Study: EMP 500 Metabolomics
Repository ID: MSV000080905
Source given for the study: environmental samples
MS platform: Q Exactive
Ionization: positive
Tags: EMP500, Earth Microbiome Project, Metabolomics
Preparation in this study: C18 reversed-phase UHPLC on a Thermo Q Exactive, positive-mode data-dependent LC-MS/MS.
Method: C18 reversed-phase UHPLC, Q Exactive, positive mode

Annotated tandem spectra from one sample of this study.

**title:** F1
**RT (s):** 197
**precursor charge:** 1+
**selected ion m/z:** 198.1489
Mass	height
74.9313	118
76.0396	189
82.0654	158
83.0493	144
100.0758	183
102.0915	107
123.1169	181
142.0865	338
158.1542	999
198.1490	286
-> The ion is C11H20NO2+. Estimated probability 0.97.
Fragment ions: 76.0396 C2H6NO2+ | 82.0654 C5H8N+ | 83.0493 C5H7O+ | 100.0758 C5H10NO+ (C6H10O lost) | 102.0915 C5H12NO+ (C6H8O lost) | 123.1169 C9H15+ (C2H5NO2 lost) | 142.0865 C7H12NO2+ (C4H8 lost) | 198.1490 precursor

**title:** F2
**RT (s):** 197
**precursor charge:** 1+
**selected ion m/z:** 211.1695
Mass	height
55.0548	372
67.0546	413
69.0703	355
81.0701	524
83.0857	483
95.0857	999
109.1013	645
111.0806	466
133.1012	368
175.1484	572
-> The ion is C13H23O2+. Estimated probability 1.00.
Fragment ions: 55.0548 C4H7+ | 67.0546 C5H7+ | 69.0703 C5H9+ | 81.0701 C6H9+ | 83.0857 C6H11+ | 95.0857 C7H11+ | 109.1013 C8H13+ | 111.0806 C7H11O+ | 133.1012 C10H13+ (C3H10O2 lost) | 175.1484 C13H19+ (2 H2O lost)

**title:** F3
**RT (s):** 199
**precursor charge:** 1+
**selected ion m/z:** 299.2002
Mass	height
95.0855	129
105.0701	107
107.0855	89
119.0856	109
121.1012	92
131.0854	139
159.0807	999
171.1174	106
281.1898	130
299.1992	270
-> The ion is C20H27O2+. Class: Prenol lipids. Estimated probability 1.00.
Fragment ions: 95.0855 C7H11+ | 105.0701 C8H9+ | 107.0855 C8H11+ | 119.0856 C9H11+ | 121.1012 C9H13+ | 131.0854 C10H11+ | 159.0807 C11H11O+ | 171.1174 C13H15+ | 281.1898 C20H25O+ (H2O lost) | 299.1992 precursor

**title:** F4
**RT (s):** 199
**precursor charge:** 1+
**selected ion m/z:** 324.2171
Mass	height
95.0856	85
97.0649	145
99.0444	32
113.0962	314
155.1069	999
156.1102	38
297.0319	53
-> C18H30NO4+; most likely C18H26O4 as [M+NH4]+. No structure assigned. Estimated probability 0.92.
Fragment ions: 95.0856 C7H11+ | 97.0649 C6H9O+ | 113.0962 C7H13O+ | 155.1069 C9H15O2+

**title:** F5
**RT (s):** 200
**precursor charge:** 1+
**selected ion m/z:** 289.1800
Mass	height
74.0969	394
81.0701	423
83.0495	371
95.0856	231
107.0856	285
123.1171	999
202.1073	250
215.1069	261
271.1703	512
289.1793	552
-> The ion is C18H25O3+. Estimated probability 0.99.
Fragment ions: 81.0701 C6H9+ | 83.0495 C5H7O+ | 95.0856 C7H11+ | 107.0856 C8H11+ | 123.1171 C9H15+ | 215.1069 C14H15O2+ (C4H10O lost) | 271.1703 C18H23O2+ (H2O lost) | 289.1793 precursor
